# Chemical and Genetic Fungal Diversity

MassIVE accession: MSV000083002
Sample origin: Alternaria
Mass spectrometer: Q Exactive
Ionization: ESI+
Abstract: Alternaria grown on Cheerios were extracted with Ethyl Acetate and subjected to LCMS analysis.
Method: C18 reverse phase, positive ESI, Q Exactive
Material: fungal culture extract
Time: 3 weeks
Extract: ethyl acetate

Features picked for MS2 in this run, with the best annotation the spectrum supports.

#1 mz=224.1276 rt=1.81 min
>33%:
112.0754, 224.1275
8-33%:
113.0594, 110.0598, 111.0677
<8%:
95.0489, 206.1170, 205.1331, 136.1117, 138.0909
Ion formula C12H18NO3+; adduct and structure open.
Peaks: 224.1275 precursor; 206.1170 C12H16NO2+ (loss of H2O); 113.0594 C6H9O2+; 112.0754 C6H10NO+; 110.0598 C6H8NO+; 95.0489 C6H7O+

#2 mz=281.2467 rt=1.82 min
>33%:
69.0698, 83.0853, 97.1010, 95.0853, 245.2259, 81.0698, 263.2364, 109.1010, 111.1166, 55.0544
Ion formula C18H33O2+; adduct and structure open. Class: Fatty Acyls.
Peaks: 263.2364 C18H31O+ (loss of H2O); 245.2259 C18H29+ (loss of 2 H2O); 111.1166 C8H15+; 109.1010 C8H13+; 97.1010 C7H13+; 95.0853 C7H11+; 83.0853 C6H11+; 81.0698 C6H9+; 69.0698 C5H9+; 55.0544 C4H7+

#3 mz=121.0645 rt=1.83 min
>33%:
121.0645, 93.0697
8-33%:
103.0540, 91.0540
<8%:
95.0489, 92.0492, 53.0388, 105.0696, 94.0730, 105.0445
Ion formula C8H9O+; adduct and structure open. Class: Benzene and substituted derivatives.
Peaks: 121.0645 precursor; 103.0540 C8H7+ (loss of H2O); 95.0489 C6H7O+ (loss of C2H2); 93.0697 C7H9+ (loss of CO); 91.0540 C7H7+ (loss of CH2O); 53.0388 C4H5+ (loss of C4H4O)

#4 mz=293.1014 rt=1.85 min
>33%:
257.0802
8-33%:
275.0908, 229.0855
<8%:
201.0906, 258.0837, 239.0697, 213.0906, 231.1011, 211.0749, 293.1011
[M+H]+ of Altenuene (C15H16O6); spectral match. C12=CC(O)C(O)CC1(C)OC(=O)c1c(O)cc(OC)cc12.
Peaks: 293.1011 precursor; 275.0908 C15H15O5+ (loss of H2O); 257.0802 C15H13O4+ (loss of 2 H2O); 239.0697 C15H11O3+ (loss of 3 H2O); 231.1011 C14H15O3+ (loss of CH2O3); 229.0855 C14H13O3+ (loss of CH2O2 + H2O); 213.0906 C14H13O2+ (loss of CH4O4); 211.0749 C14H11O2+ (loss of CH6O4); 201.0906 C13H13O2+ (loss of C2H4O4)

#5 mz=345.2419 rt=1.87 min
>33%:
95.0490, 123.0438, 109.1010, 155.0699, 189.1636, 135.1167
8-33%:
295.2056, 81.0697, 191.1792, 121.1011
Ion formula C22H33O3+; adduct and structure open. Class: Prenol lipids.
Peaks: 295.2056 C21H27O+ (loss of CH6O2); 191.1792 C14H23+; 189.1636 C14H21+; 155.0699 C8H11O3+; 135.1167 C10H15+; 123.0438 C7H7O2+; 121.1011 C9H13+; 109.1010 C8H13+; 95.0490 C6H7O+; 81.0697 C6H9+

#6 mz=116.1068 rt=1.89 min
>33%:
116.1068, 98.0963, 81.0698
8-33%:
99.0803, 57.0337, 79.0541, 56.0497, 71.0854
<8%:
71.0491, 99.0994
Ion formula C6H14NO+; adduct and structure open.
Peaks: 116.1068 precursor; 99.0803 C6H11O+ (loss of NH3); 98.0963 C6H12N+ (loss of H2O); 81.0698 C6H9+ (loss of H2O + NH3); 71.0854 C5H11+ (loss of CH3NO); 71.0491 C4H7O+ (loss of C2H7N); 57.0337 C3H5O+ (loss of C3H9N); 56.0497 C3H6N+ (loss of C3H8O)

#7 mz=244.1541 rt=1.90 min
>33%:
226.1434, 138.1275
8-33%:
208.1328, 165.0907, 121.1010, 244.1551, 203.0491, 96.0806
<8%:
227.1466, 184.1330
Ion formula C12H22NO4+; adduct and structure open.
Peaks: 244.1551 precursor; 226.1434 C12H20NO3+ (loss of H2O); 208.1328 C12H18NO2+ (loss of 2 H2O); 184.1330 C10H18NO2+ (loss of C2H4O2); 165.0907 C10H13O2+ (loss of C2H9NO2); 138.1275 C9H16N+; 121.1010 C9H13+; 96.0806 C6H10N+

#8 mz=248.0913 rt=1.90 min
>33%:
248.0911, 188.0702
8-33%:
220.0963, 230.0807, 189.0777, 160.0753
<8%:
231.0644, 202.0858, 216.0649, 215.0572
Ion formula C13H14NO4+; adduct and structure open.
Peaks: 248.0911 precursor; 231.0644 C13H11O4+ (loss of NH3); 230.0807 C13H12NO3+ (loss of H2O); 220.0963 C12H14NO3+ (loss of CO); 216.0649 C12H10NO3+ (loss of CH4O); 202.0858 C12H12NO2+ (loss of CH2O2); 189.0777 C11H11NO2+•; 188.0702 C11H10NO2+ (loss of C2H4O2); 160.0753 C10H10NO+ (loss of C3H4O3)
